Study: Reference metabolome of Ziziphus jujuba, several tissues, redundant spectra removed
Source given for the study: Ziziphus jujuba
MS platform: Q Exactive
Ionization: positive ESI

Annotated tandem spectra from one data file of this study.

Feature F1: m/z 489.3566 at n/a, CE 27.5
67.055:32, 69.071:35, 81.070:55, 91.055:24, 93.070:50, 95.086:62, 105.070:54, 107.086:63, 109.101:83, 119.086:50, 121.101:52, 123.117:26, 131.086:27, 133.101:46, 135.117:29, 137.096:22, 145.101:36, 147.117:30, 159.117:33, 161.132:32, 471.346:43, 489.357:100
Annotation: The ion is C30H49O5+.
Annotated peaks: 67.055 C5H7+; 69.071 C5H9+; 81.070 C6H9+; 91.055 C7H7+; 93.070 C7H9+; 95.086 C7H11+; 105.070 C8H9+; 107.086 C8H11+; 109.101 C8H13+; 119.086 C9H11+; 121.101 C9H13+; 123.117 C9H15+; 131.086 C10H11+; 133.101 C10H13+; 135.117 C10H15+; 137.096 C9H13O+; 145.101 C11H13+; 147.117 C11H15+; 159.117 C12H15+; 161.132 C12H17+; 471.346 C30H47O4+ (loss of H2O); 489.357 precursor

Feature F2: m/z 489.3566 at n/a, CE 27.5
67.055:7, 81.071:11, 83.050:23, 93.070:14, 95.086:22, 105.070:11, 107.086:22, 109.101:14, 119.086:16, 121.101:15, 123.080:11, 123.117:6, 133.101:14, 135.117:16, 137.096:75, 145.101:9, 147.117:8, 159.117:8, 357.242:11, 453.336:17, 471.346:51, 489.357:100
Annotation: The ion is C30H49O5+.
Annotated peaks: 67.055 C5H7+; 81.071 C6H9+; 83.050 C5H7O+; 93.070 C7H9+; 95.086 C7H11+; 105.070 C8H9+; 107.086 C8H11+; 109.101 C8H13+; 119.086 C9H11+; 121.101 C9H13+; 123.080 C8H11O+; 123.117 C9H15+; 133.101 C10H13+; 135.117 C10H15+; 137.096 C9H13O+; 145.101 C11H13+; 147.117 C11H15+; 159.117 C12H15+; 357.242 C23H33O3+; 453.336 C30H45O3+ (loss of 2 H2O); 471.346 C30H47O4+ (loss of H2O); 489.357 precursor

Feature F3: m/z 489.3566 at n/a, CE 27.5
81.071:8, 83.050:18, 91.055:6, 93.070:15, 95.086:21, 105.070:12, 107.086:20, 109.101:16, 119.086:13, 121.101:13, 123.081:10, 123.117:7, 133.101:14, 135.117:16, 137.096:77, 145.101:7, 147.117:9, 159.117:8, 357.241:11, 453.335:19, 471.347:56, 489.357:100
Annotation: The ion is C30H49O5+.
Annotated peaks: 81.071 C6H9+; 83.050 C5H7O+; 91.055 C7H7+; 93.070 C7H9+; 95.086 C7H11+; 105.070 C8H9+; 107.086 C8H11+; 109.101 C8H13+; 119.086 C9H11+; 121.101 C9H13+; 123.081 C8H11O+; 123.117 C9H15+; 133.101 C10H13+; 135.117 C10H15+; 137.096 C9H13O+; 145.101 C11H13+; 147.117 C11H15+; 159.117 C12H15+; 471.347 C30H47O4+ (loss of H2O); 489.357 precursor

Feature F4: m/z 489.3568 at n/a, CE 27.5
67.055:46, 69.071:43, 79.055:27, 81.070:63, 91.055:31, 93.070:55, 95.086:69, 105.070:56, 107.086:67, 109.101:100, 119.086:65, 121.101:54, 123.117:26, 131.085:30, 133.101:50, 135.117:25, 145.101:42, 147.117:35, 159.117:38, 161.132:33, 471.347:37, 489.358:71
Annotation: The ion is C30H49O5+. Likely class: Prenol lipids.
Annotated peaks: 67.055 C5H7+; 69.071 C5H9+; 79.055 C6H7+; 81.070 C6H9+; 91.055 C7H7+; 93.070 C7H9+; 95.086 C7H11+; 105.070 C8H9+; 107.086 C8H11+; 109.101 C8H13+; 119.086 C9H11+; 121.101 C9H13+; 123.117 C9H15+; 131.085 C10H11+; 133.101 C10H13+; 135.117 C10H15+; 145.101 C11H13+; 147.117 C11H15+; 159.117 C12H15+; 161.132 C12H17+; 471.347 C30H47O4+ (loss of H2O); 489.358 precursor

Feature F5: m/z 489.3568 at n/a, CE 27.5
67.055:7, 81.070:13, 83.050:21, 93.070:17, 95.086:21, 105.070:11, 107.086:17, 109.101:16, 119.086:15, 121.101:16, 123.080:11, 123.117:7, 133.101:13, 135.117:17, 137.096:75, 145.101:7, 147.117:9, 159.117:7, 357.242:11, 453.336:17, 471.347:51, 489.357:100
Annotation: The ion is C30H49O5+.
Annotated peaks: 67.055 C5H7+; 81.070 C6H9+; 83.050 C5H7O+; 93.070 C7H9+; 95.086 C7H11+; 105.070 C8H9+; 107.086 C8H11+; 109.101 C8H13+; 119.086 C9H11+; 121.101 C9H13+; 123.080 C8H11O+; 123.117 C9H15+; 133.101 C10H13+; 135.117 C10H15+; 137.096 C9H13O+; 145.101 C11H13+; 147.117 C11H15+; 159.117 C12H15+; 453.336 C30H45O3+ (loss of 2 H2O); 471.347 C30H47O4+ (loss of H2O); 489.357 precursor

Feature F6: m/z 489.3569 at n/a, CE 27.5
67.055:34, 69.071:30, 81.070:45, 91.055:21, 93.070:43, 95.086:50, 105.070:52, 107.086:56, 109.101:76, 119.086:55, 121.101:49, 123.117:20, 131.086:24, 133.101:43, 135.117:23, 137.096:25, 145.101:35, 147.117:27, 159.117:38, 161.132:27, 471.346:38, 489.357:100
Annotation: The ion is C30H49O5+.
Annotated peaks: 67.055 C5H7+; 69.071 C5H9+; 81.070 C6H9+; 91.055 C7H7+; 93.070 C7H9+; 95.086 C7H11+; 105.070 C8H9+; 107.086 C8H11+; 109.101 C8H13+; 119.086 C9H11+; 121.101 C9H13+; 123.117 C9H15+; 131.086 C10H11+; 133.101 C10H13+; 135.117 C10H15+; 137.096 C9H13O+; 145.101 C11H13+; 147.117 C11H15+; 159.117 C12H15+; 161.132 C12H17+; 471.346 C30H47O4+ (loss of H2O); 489.357 precursor

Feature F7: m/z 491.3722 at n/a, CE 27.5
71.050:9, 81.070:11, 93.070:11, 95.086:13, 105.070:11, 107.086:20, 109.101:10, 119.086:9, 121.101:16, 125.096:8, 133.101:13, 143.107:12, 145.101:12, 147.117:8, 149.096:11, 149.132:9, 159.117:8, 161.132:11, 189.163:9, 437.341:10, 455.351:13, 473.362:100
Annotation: The ion is C30H51O5+.
Annotated peaks: 71.050 C4H7O+; 81.070 C6H9+; 93.070 C7H9+; 95.086 C7H11+; 105.070 C8H9+; 107.086 C8H11+; 109.101 C8H13+; 119.086 C9H11+; 121.101 C9H13+; 125.096 C8H13O+; 133.101 C10H13+; 143.107 C8H15O2+; 145.101 C11H13+; 147.117 C11H15+; 149.096 C10H13O+; 149.132 C11H17+; 159.117 C12H15+; 161.132 C12H17+; 189.163 C14H21+; 437.341 C30H45O2+ (loss of 3 H2O); 455.351 C30H47O3+ (loss of 2 H2O); 473.362 C30H49O4+ (loss of H2O)

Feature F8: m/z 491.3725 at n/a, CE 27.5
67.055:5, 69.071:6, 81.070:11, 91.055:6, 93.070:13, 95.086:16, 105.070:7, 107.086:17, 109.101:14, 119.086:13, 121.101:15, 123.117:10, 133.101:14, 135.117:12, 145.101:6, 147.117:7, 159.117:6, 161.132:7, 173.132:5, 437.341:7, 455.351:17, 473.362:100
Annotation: The ion is C30H51O5+.
Annotated peaks: 67.055 C5H7+; 69.071 C5H9+; 81.070 C6H9+; 91.055 C7H7+; 93.070 C7H9+; 95.086 C7H11+; 105.070 C8H9+; 107.086 C8H11+; 109.101 C8H13+; 119.086 C9H11+; 121.101 C9H13+; 123.117 C9H15+; 133.101 C10H13+; 135.117 C10H15+; 145.101 C11H13+; 147.117 C11H15+; 159.117 C12H15+; 161.132 C12H17+; 173.132 C13H17+; 437.341 C30H45O2+ (loss of 3 H2O); 455.351 C30H47O3+ (loss of 2 H2O); 473.362 C30H49O4+ (loss of H2O)

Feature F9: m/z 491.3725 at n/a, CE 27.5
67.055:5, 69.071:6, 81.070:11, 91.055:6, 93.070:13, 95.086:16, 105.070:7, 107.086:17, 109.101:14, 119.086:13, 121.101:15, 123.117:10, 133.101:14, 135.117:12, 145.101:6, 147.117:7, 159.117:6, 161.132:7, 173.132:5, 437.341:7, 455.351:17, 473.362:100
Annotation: The ion is C30H51O5+.
Annotated peaks: 67.055 C5H7+; 69.071 C5H9+; 81.070 C6H9+; 91.055 C7H7+; 93.070 C7H9+; 95.086 C7H11+; 105.070 C8H9+; 107.086 C8H11+; 109.101 C8H13+; 119.086 C9H11+; 121.101 C9H13+; 123.117 C9H15+; 133.101 C10H13+; 135.117 C10H15+; 145.101 C11H13+; 147.117 C11H15+; 159.117 C12H15+; 161.132 C12H17+; 173.132 C13H17+; 437.341 C30H45O2+ (loss of 3 H2O); 455.351 C30H47O3+ (loss of 2 H2O); 473.362 C30H49O4+ (loss of H2O)

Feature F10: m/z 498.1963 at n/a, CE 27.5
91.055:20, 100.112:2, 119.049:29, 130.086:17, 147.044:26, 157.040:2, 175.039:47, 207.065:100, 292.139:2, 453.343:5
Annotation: The ion is C23H32NO11+.
Annotated peaks: 91.055 C7H7+; 119.049 C8H7O+; 130.086 C6H12NO2+; 147.044 C9H7O2+; 175.039 C10H7O3+; 207.065 C11H11O4+

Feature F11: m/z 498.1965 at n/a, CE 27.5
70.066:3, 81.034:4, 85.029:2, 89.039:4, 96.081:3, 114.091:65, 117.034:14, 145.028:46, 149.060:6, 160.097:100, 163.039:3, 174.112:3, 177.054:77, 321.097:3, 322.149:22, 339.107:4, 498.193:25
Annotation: Likely formula C23H31NO11 ([M+H]+, ion C23H32NO11+).
Annotated peaks: 81.034 C5H5O+; 89.039 C7H5+; 114.091 C6H12NO+; 117.034 C8H5O+; 145.028 C9H5O2+; 149.060 C9H9O2+; 160.097 C7H14NO3+; 177.054 C10H9O3+; 498.193 precursor

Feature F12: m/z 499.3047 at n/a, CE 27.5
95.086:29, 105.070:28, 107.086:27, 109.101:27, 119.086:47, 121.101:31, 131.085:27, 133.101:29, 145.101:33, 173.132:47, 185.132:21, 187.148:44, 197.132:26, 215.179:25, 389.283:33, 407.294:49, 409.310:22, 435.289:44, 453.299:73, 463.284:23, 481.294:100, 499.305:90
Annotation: The ion is C30H43O6+.
Annotated peaks: 95.086 C7H11+; 105.070 C8H9+; 107.086 C8H11+; 109.101 C8H13+; 119.086 C9H11+; 121.101 C9H13+; 131.085 C10H11+; 133.101 C10H13+; 145.101 C11H13+; 173.132 C13H17+; 185.132 C14H17+; 187.148 C14H19+; 197.132 C15H17+; 215.179 C16H23+; 389.283 C28H37O+; 407.294 C28H39O2+ (loss of C2H4O4); 409.310 C28H41O2+ (loss of C2H2O4); 435.289 C29H39O3+ (loss of CH2O2 + H2O); 453.299 C29H41O4+ (loss of CH2O2); 463.284 C30H39O4+ (loss of 2 H2O); 481.294 C30H41O5+ (loss of H2O); 499.305 precursor
